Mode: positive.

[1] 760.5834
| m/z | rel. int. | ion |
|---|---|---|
| 60.081 | 6 | C3H10N+ |
| 71.073 | 4 |  |
| 86.096 | 32 | C5H12N+ |
| 98.984 | 4 |  |
| 125.000 | 23 | C2H6O4P+ |
| 184.073 | 100 | C5H15NO4P+ |
Interpretation: Lipid: PC 34:1 (C42H82NO8P, [M+H]+). Only the total of carbons and double bonds is known. Observed at 3.7 min.

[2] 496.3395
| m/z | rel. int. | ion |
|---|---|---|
| 60.081 | 14 | C3H10N+ |
| 71.073 | 5 |  |
| 86.096 | 47 | C5H12N+ |
| 104.107 | 96 | C5H14NO+ |
| 125.000 | 27 | C2H6O4P+ |
| 184.074 | 100 | C5H15NO4P+ |
| 478.330 | 8 | C24H49NO6P+ loss of H2O |
| 496.340 | 37 | precursor |
Interpretation: Level 3: LPC 16:0 | C24H50NO7P | [M+H]+. Branching and the place of the chain on the backbone are not determined. Observed at 3.6 min.

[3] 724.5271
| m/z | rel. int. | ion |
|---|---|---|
| 55.055 | 15 | C4H7+ |
| 67.054 | 43 | C5H7+ |
| 69.070 | 18 | C5H9+ |
| 79.054 | 36 | C6H7+ |
| 81.070 | 35 | C6H9+ |
| 91.054 | 45 | C7H7+ |
| 93.070 | 32 | C7H9+ |
| 95.086 | 29 | C7H11+ |
| 105.070 | 26 | C8H9+ |
| 107.086 | 13 | C8H11+ |
| 119.086 | 20 | C9H11+ |
| 266.284 | 17 | C18H36N+ |
| 361.274 | 100 | C23H37O3+ |
| 364.261 | 41 | C18H39NO4P+ |
Interpretation: The ion is C41H75NO7P+. Class: Glycerophospholipids. (p = 1.00). Observed at 3.5 min.

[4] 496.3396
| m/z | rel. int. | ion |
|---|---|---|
| 60.081 | 14 | C3H10N+ |
| 71.073 | 4 |  |
| 86.097 | 47 | C5H12N+ |
| 104.107 | 91 | C5H14NO+ |
| 125.000 | 23 | C2H6O4P+ |
| 184.074 | 100 | C5H15NO4P+ |
| 478.329 | 8 | C24H49NO6P+ loss of H2O |
| 496.340 | 34 | precursor |
Interpretation: Fragments are those of a lysophosphatidylcholine. Mass fits LPC 16:0, C24H50NO7P, as [M+H]+. The spectrum gives chain length, not branching or attachment site. Observed at 3.8 min.

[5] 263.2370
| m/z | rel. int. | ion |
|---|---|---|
| 67.054 | 50 | C5H7+ |
| 79.054 | 17 | C6H7+ |
| 81.070 | 61 | C6H9+ |
| 91.054 | 19 | C7H7+ |
| 93.070 | 25 | C7H9+ |
| 95.086 | 54 | C7H11+ |
| 105.070 | 17 | C8H9+ |
| 107.086 | 15 | C8H11+ |
| 109.101 | 28 | C8H13+ |
| 119.086 | 19 | C9H11+ |
| 121.101 | 17 | C9H13+ |
| 133.101 | 21 | C10H13+ |
| 245.227 | 46 | C18H29+ loss of H2O |
| 263.237 | 100 | precursor |
Interpretation: The ion is C18H31O+. Class: Fatty Acyls. (p = 1.00). Observed at 3.4 min.

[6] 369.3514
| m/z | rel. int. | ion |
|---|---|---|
| 67.054 | 20 | C5H7+ |
| 69.070 | 16 | C5H9+ |
| 81.070 | 40 | C6H9+ |
| 83.086 | 17 | C6H11+ |
| 93.070 | 21 | C7H9+ |
| 95.086 | 43 | C7H11+ |
| 105.070 | 17 | C8H9+ |
| 109.101 | 36 | C8H13+ |
| 119.086 | 18 | C9H11+ |
| 133.101 | 16 | C10H13+ |
| 135.117 | 25 | C10H15+ |
| 147.117 | 42 | C11H15+ |
| 161.133 | 35 | C12H17+ |
| 369.352 | 100 | precursor |
Interpretation: The ion is C27H45+. Class: Steroids and steroid derivatives. (p = 1.00). Observed at 3.5 min.

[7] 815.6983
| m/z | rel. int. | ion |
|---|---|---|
| 59.049 | 5 | C3H7O+ |
| 60.081 | 6 | C3H10N+ |
| 71.073 | 3 |  |
| 86.097 | 29 | C5H12N+ |
| 98.984 | 3 |  |
| 125.000 | 22 | C2H6O4P+ |
| 184.074 | 100 | C5H15NO4P+ |
| 185.077 | 7 |  |
Interpretation: sphingomyelin; SM 42:1;O2; C47H95N2O6P; [M+H]+. Observed at 3.8 min.

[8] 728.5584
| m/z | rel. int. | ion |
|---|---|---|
| 55.055 | 26 | C4H7+ |
| 57.034 | 16 | C3H5O+ |
| 57.070 | 17 | C4H9+ |
| 59.049 | 19 | C3H7O+ |
| 67.054 | 29 | C5H7+ |
| 69.070 | 29 | C5H9+ |
| 81.070 | 29 | C6H9+ |
| 83.086 | 21 | C6H11+ |
| 86.097 | 25 | C5H12N+ |
| 93.070 | 17 | C7H9+ |
| 95.086 | 27 | C7H11+ |
| 184.074 | 75 | C5H15NO4P+ |
| 339.290 | 100 | C21H39O3+ |
| 390.277 | 28 | C20H41NO4P+ |
Interpretation: The ion is C41H79NO7P+. Class: Glycerophospholipids. (p = 0.94). Observed at 3.8 min.

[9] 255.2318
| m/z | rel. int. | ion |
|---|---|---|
| 55.055 | 64 | C4H7+ |
| 57.070 | 100 | C4H9+ |
| 69.070 | 94 | C5H9+ |
| 71.086 | 50 | C5H11+ |
| 81.070 | 66 | C6H9+ |
| 83.086 | 79 | C6H11+ |
| 93.070 | 42 | C7H9+ |
| 95.086 | 56 | C7H11+ |
| 97.065 | 37 | C6H9O+ |
| 97.101 | 44 | C7H13+ |
| 121.101 | 50 | C9H13+ |
| 130.159 | 85 |  |
| 135.117 | 50 | C10H15+ |
| 219.211 | 43 | C16H27+ loss of 2 H2O |
Interpretation: The ion is C16H31O2+. Class: Fatty Acyls. (p = 1.00). Observed at 3.6 min.

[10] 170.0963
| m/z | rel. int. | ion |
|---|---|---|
| 65.039 | 1 | C5H5+ |
| 84.044 | 1 |  |
| 84.081 | 1 |  |
| 92.050 | 18 | C6H6N+ loss of C6H6 |
| 93.057 | 25 | C6H7N+• |
| 110.060 | 1 |  |
| 114.055 | 1 |  |
| 124.076 | 1 |  |
| 124.087 | 1 |  |
| 128.071 | 1 |  |
| 133.076 | 1 |  |
| 152.072 | 2 |  |
| 153.070 | 1 | C12H9+ loss of NH3 |
| 170.096 | 100 | precursor |
Interpretation: The ion is C12H12N+. Class: Benzene and substituted derivatives. (p = 1.00). Observed at 3.6 min.

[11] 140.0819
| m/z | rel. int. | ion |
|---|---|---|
| 56.050 | 16 | C3H6N+ loss of C3H4N2O |
| 57.045 | 12 | C2H5N2+ loss of C4H5NO |
| 58.029 | 18 | C2H4NO+ loss of C4H6N2 |
| 70.065 | 25 | C4H8N+ loss of C2H2N2O |
| 94.065 | 12 |  |
| 98.071 | 100 | C4H8N3+ loss of C2H2O |
| 98.096 | 11 |  |
| 99.055 | 23 | C4H7N2O+ loss of C2H3N |
| 112.076 | 8 |  |
| 112.087 | 9 | C5H10N3+ loss of CO |
| 116.972 | 15 |  |
| 122.060 | 8 |  |
| 122.071 | 52 | C6H8N3+ loss of H2O |
| 140.082 | 83 | precursor |
Interpretation: C6H10N3O+; most likely C6H9N3O as [M+H]+. No structure assigned. (p = 0.83). Observed at 3.7 min.

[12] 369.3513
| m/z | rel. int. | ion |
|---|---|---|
| 67.054 | 20 | C5H7+ |
| 69.070 | 21 | C5H9+ |
| 81.070 | 47 | C6H9+ |
| 83.086 | 17 | C6H11+ |
| 93.070 | 22 | C7H9+ |
| 95.086 | 46 | C7H11+ |
| 105.070 | 24 | C8H9+ |
| 107.086 | 18 | C8H11+ |
| 109.101 | 38 | C8H13+ |
| 119.086 | 19 | C9H11+ |
| 135.117 | 29 | C10H15+ |
| 147.117 | 50 | C11H15+ |
| 161.133 | 34 | C12H17+ |
| 369.352 | 100 | precursor |
Interpretation: The ion is C27H45+. Class: Steroids and steroid derivatives. (p = 1.00). Observed at 3.7 min.

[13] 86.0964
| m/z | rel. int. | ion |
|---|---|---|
| 53.003 | 1 |  |
| 56.050 | 1 | C3H6N+ loss of C2H6 |
| 57.058 | 1 |  |
| 58.065 | 3 | C3H8N+ loss of C2H4 |
| 68.050 | 1 |  |
| 69.034 | 3 |  |
| 69.070 | 10 | C5H9+ loss of NH3 |
| 71.073 | 1 |  |
| 86.097 | 100 | precursor |
Interpretation: The ion is C5H12N+. (p = 1.00). Observed at 3.6 min.

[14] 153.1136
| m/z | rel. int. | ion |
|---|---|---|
| 68.050 | 12 | C4H6N+ loss of C3H7N3 |
| 70.065 | 39 | C4H8N+ loss of C3H5N3 |
| 83.049 | 16 |  |
| 85.076 | 15 | C4H9N2+ loss of C3H4N2 |
| 89.002 | 11 |  |
| 95.060 | 30 | C5H7N2+ loss of C2H6N2 |
| 110.035 | 38 |  |
| 110.071 | 33 | C5H8N3+ loss of C2H5N |
| 111.080 | 16 |  |
| 111.092 | 33 | C6H11N2+ loss of CH2N2 |
| 112.018 | 13 |  |
| 112.087 | 93 | C5H10N3+ loss of C2H3N |
| 136.087 | 27 | C7H10N3+ loss of NH3 |
| 153.114 | 100 | precursor |
Interpretation: The ion is C7H13N4+. (p = 0.94). Observed at 3.8 min.

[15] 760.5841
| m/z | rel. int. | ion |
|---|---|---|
| 60.081 | 7 | C3H10N+ |
| 71.073 | 4 |  |
| 86.096 | 35 | C5H12N+ |
| 98.984 | 4 | H4O4P+ |
| 125.000 | 24 | C2H6O4P+ |
| 184.073 | 100 | C5H15NO4P+ |
Interpretation: PC 34:1, C42H82NO8P, [M+H]+; phosphatidylcholine by its class-specific fragments. Only the total of carbons and double bonds is known. Observed at 3.8 min.

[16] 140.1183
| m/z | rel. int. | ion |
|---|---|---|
| 56.050 | 12 | C3H6N+ loss of C4H8N2 |
| 57.045 | 10 | C2H5N2+ loss of C5H9N |
| 58.029 | 17 |  |
| 70.065 | 14 | C4H8N+ loss of C3H6N2 |
| 82.065 | 8 | C5H8N+ loss of C2H6N2 |
| 94.065 | 8 | C6H8N+ loss of CH6N2 |
| 95.060 | 9 | C5H7N2+ loss of C2H7N |
| 97.076 | 8 | C5H9N2+ loss of C2H5N |
| 98.071 | 100 | C4H8N3+ loss of C3H6 |
| 98.097 | 9 | C6H12N+ loss of CH2N2 |
| 99.055 | 27 |  |
| 116.972 | 10 |  |
| 122.071 | 57 |  |
| 140.118 | 48 | precursor |
Interpretation: The ion is C7H14N3+. (p = 1.00). Observed at 3.8 min.

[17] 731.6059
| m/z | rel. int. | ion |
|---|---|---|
| 59.050 | 7 | C3H7O+ |
| 60.081 | 7 | C3H10N+ |
| 71.073 | 4 |  |
| 86.097 | 35 | C5H12N+ |
| 98.984 | 4 |  |
| 125.000 | 25 | C2H6O4P+ |
| 184.074 | 100 | C5H15NO4P+ |
Interpretation: Lipid: SM 36:1;O2 (C41H83N2O6P, [M+H]+). Observed at 3.8 min.

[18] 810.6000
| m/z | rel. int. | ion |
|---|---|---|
| 60.081 | 6 | C3H10N+ |
| 71.073 | 4 |  |
| 86.096 | 33 | C5H12N+ |
| 98.984 | 4 | H4O4P+ |
| 125.000 | 23 | C2H6O4P+ |
| 184.073 | 100 | C5H15NO4P+ |
Interpretation: [M+H]+ of PC 38:4, C46H84NO8P (rule-based lipid annotation). Observed at 3.5 min.

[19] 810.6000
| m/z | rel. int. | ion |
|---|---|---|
| 60.081 | 6 | C3H10N+ |
| 71.073 | 4 |  |
| 86.096 | 34 | C5H12N+ |
| 98.984 | 4 |  |
| 125.000 | 23 | C2H6O4P+ |
| 184.073 | 100 | C5H15NO4P+ |
Interpretation: Level 3: PC 38:4 | C46H84NO8P | [M+H]+. Only the total of carbons and double bonds is known. Observed at 3.8 min.

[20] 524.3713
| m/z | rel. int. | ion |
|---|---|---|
| 57.070 | 3 |  |
| 60.081 | 15 | C3H10N+ |
| 71.073 | 5 |  |
| 86.096 | 51 | C5H12N+ |
| 104.107 | 100 | C5H14NO+ |
| 125.000 | 28 | C2H6O4P+ |
| 184.074 | 99 | C5H15NO4P+ |
| 506.361 | 7 | C26H53NO6P+ loss of H2O |
| 524.371 | 42 | precursor |
Interpretation: Fragments are those of a lysophosphatidylcholine. Mass fits LPC 18:0, C26H54NO7P, as [M+H]+. Observed at 3.7 min.

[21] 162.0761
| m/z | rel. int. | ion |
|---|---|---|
| 56.050 | 15 | C3H6N+ |
| 60.081 | 7 |  |
| 84.044 | 100 | C4H6NO+ loss of C2H6O3 |
| 85.028 | 6 | C4H5O2+ loss of C2H7NO2 |
| 102.091 | 4 |  |
| 103.039 | 9 | C4H7O3+ loss of C2H5NO |
| 116.049 | 7 |  |
| 116.071 | 49 | C5H10NO2+ loss of CH2O2 |
| 130.050 | 24 | C5H8NO3+ loss of CH4O |
| 134.060 | 10 |  |
| 144.045 | 5 |  |
| 145.050 | 8 | C6H9O4+ loss of NH3 |
| 162.077 | 9 | precursor |
Interpretation: Glutamic acid gamma methyl ester, C6H11NO4, [M+H]+, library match (level 2). SMILES COC(=O)CCC(N)C(=O)O Stereochemistry is not determined. Observed at 3.7 min.

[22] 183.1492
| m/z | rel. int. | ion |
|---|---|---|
| 55.055 | 6 | C4H7+ |
| 56.943 | 5 |  |
| 57.070 | 24 | C4H9+ |
| 72.081 | 100 | C4H10N+ |
| 72.937 | 6 |  |
| 83.049 | 7 | C5H7O+ |
| 100.076 | 45 | C5H10NO+ loss of C5H9N |
| 113.964 | 26 |  |
| 141.959 | 5 |  |
| 154.990 | 4 |  |
| 156.139 | 6 | C9H18NO+ loss of HCN |
Interpretation: The ion is C10H19N2O+. (p = 1.00). Observed at 3.6 min.

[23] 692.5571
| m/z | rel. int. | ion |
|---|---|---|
| 59.049 | 10 | C3H7O+ |
| 60.081 | 6 | C3H10N+ |
| 86.097 | 31 | C5H12N+ |
| 125.000 | 22 | C2H6O4P+ |
| 184.074 | 100 | C5H15NO4P+ |
Interpretation: Level 3: PC O-30:0 | C38H78NO7P | [M+H]+. Observed at 3.8 min.

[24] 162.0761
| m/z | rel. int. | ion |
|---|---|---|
| 56.050 | 14 | C3H6N+ |
| 60.081 | 6 |  |
| 84.044 | 100 | C4H6NO+ loss of C2H6O3 |
| 85.028 | 4 | C4H5O2+ loss of C2H7NO2 |
| 102.055 | 4 | C4H8NO2+ (piece *CCC(N)C(=O)O) |
| 102.091 | 3 |  |
| 103.039 | 8 | C4H7O3+ loss of C2H5NO |
| 116.050 | 6 |  |
| 116.071 | 47 | C5H10NO2+ loss of CH2O2 |
| 130.050 | 23 | C5H8NO3+ loss of CH4O |
| 134.060 | 10 |  |
| 144.045 | 6 |  |
| 145.050 | 7 | C6H9O4+ loss of NH3 |
| 162.076 | 9 | precursor |
Interpretation: Level 2: Glutamic acid gamma methyl ester | C6H11NO4 | [M+H]+ | C(N)(CCC(=O)OC)C(=O)O Regioisomers cannot be ruled out by MS2. Observed at 3.5 min.

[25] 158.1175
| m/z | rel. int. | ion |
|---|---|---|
| 56.050 | 31 | C3H6N+ |
| 69.070 | 15 | C5H9+ loss of C3H7NO2 |
| 70.065 | 13 | C4H8N+ loss of C4H8O2 |
| 84.081 | 5 | C5H10N+ loss of C3H6O2 |
| 86.096 | 56 | C5H12N+ loss of C3H4O2 |
| 87.055 | 5 |  |
| 98.060 | 4 | C5H8NO+ loss of C3H8O |
| 102.055 | 22 | C4H8NO2+ loss of C4H8 |
| 102.091 | 5 | C5H12NO+ loss of C3H4O |
| 112.076 | 13 | C6H10NO+ loss of C2H6O |
| 112.112 | 100 | C7H14N+ loss of CH2O2 |
| 130.123 | 6 | C7H16NO+ loss of CO |
| 140.071 | 3 |  |
| 158.118 | 31 | precursor |
Interpretation: C8H16NO2+; most likely C8H15NO2 as [M+H]+. No structure assigned. Class: Carboxylic acids and derivatives. (p = 0.88). Observed at 3.7 min.
Chance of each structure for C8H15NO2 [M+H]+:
  2-(ethenylamino)-4-methylpentanoic acid, C=CNC(CC(C)C)C(=O)O, p=0.13
  2-methyl-4-(2-methylpropyl)-1,3-oxazolidin-5-one, CC(C)CC1NC(C)OC1=O, p=0.04
  something else, p=0.83

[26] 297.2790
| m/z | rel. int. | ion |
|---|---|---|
| 55.055 | 66 | C4H7+ |
| 57.070 | 76 | C4H9+ |
| 67.054 | 58 | C5H7+ |
| 69.070 | 100 | C5H9+ |
| 71.086 | 48 | C5H11+ |
| 81.070 | 79 | C6H9+ |
| 83.086 | 65 | C6H11+ |
| 93.070 | 51 | C7H9+ |
| 95.086 | 85 | C7H11+ |
| 97.101 | 52 | C7H13+ |
| 135.117 | 45 | C10H15+ |
| 247.242 | 62 | C18H31+ loss of CH6O2 |
| 265.253 | 65 | C18H33O+ loss of CH4O |
| 279.233 | 47 |  |
Interpretation: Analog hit: FA 18:1 | [M+H]+ | delta +14.0157 | +CH2. That gives C19H36O2 ([M+H]+). Most simply one more CH2 (methylated form or homolog), position undetermined. Observed at 3.8 min.

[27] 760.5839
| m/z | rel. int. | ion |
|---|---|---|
| 60.081 | 6 | C3H10N+ |
| 71.073 | 3 |  |
| 86.096 | 30 | C5H12N+ |
| 98.984 | 4 |  |
| 125.000 | 20 | C2H6O4P+ |
| 184.073 | 100 | C5H15NO4P+ |
Interpretation: Level 3: PC 34:1 | C42H82NO8P | [M+H]+. Observed at 3.5 min.

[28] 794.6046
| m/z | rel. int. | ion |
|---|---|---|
| 60.081 | 7 | C3H10N+ |
| 71.073 | 4 |  |
| 86.096 | 33 | C5H12N+ |
| 98.984 | 4 | H4O4P+ |
| 125.000 | 24 | C2H6O4P+ |
| 184.073 | 100 | C5H15NO4P+ |
Interpretation: ether phosphatidylcholine; PC O-38:5; C46H84NO7P; [M+H]+. Observed at 3.6 min.

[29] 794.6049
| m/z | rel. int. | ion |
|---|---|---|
| 60.081 | 7 | C3H10N+ |
| 71.073 | 4 |  |
| 86.096 | 33 | C5H12N+ |
| 98.984 | 4 |  |
| 125.000 | 23 | C2H6O4P+ |
| 184.074 | 100 | C5H15NO4P+ |
Interpretation: Lipid: PC O-38:5 (C46H84NO7P, [M+H]+). Observed at 3.8 min.

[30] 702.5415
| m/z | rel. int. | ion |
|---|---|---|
| 55.055 | 19 | C4H7+ |
| 57.070 | 10 | C4H9+ |
| 67.054 | 19 | C5H7+ |
| 69.070 | 24 | C5H9+ |
| 81.070 | 20 | C6H9+ |
| 83.086 | 17 | C6H11+ |
| 93.070 | 11 | C7H9+ |
| 95.086 | 18 | C7H11+ |
| 97.101 | 10 | C7H13+ |
| 121.101 | 10 | C9H13+ |
| 184.074 | 22 | C5H15NO4P+ |
| 266.284 | 10 | C18H36N+ |
| 339.290 | 100 | C21H39O3+ |
| 364.261 | 29 | C18H39NO4P+ |
Interpretation: The ion is C39H77NO7P+. Class: Glycerophospholipids. (p = 0.99). Observed at 3.8 min.

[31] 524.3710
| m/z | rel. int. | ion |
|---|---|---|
| 57.070 | 4 |  |
| 60.081 | 16 | C3H10N+ |
| 71.073 | 6 |  |
| 86.097 | 57 | C5H12N+ |
| 98.984 | 4 | H4O4P+ |
| 104.107 | 98 | C5H14NO+ |
| 125.000 | 29 | C2H6O4P+ |
| 184.074 | 100 | C5H15NO4P+ |
| 506.360 | 7 | C26H53NO6P+ loss of H2O |
| 524.371 | 36 | precursor |
Interpretation: LPC 18:0, C26H54NO7P, [M+H]+; lysophosphatidylcholine by its class-specific fragments. The spectrum gives chain length, not branching or attachment site. Observed at 3.6 min.

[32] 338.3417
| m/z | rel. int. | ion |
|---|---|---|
| 55.055 | 41 | C4H7+ |
| 57.070 | 41 | C4H9+ |
| 67.054 | 21 | C5H7+ |
| 69.070 | 58 | C5H9+ |
| 71.086 | 22 | C5H11+ |
| 81.070 | 32 | C6H9+ |
| 83.086 | 46 | C6H11+ |
| 93.070 | 14 | C7H9+ |
| 95.086 | 30 | C7H11+ |
| 97.101 | 37 | C7H13+ |
| 109.101 | 16 | C8H13+ |
| 303.305 | 21 | C22H39+ loss of H2O + NH3 |
| 321.316 | 29 | C22H41O+ loss of NH3 |
| 338.342 | 100 | precursor |
Interpretation: C22H43NO, seen as [M+H]+: FA 22:1 amide. The chain is known only by its carbons and double bonds. Belongs to fatty acid amide. Observed at 3.8 min.

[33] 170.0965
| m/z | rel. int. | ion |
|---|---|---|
| 65.039 | 1 | C5H5+ |
| 70.065 | 1 |  |
| 83.060 | 1 |  |
| 84.044 | 1 |  |
| 92.050 | 16 | C6H6N+ loss of C6H6 |
| 93.057 | 24 | C6H7N+• |
| 98.071 | 1 |  |
| 124.076 | 1 |  |
| 124.087 | 3 |  |
| 128.951 | 1 |  |
| 133.076 | 1 |  |
| 152.072 | 1 |  |
| 153.070 | 1 | C12H9+ loss of NH3 |
| 170.096 | 100 | precursor |
Interpretation: The ion is C12H12N+. Class: Benzene and substituted derivatives. (p = 1.00). Observed at 3.8 min.

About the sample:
Species: Mus musculus
MS platform: Q Exactive
Sample metadata: method: reverse phase C8, positive ESI, Q Exactive Plus, ddMS2; time: 12 days post infection; health: healthy; treatment: uninfected control; material: large intestine tissue; setting: 7.5 cm from anus
Data set: Mice GIMap Large-Intestine Positive
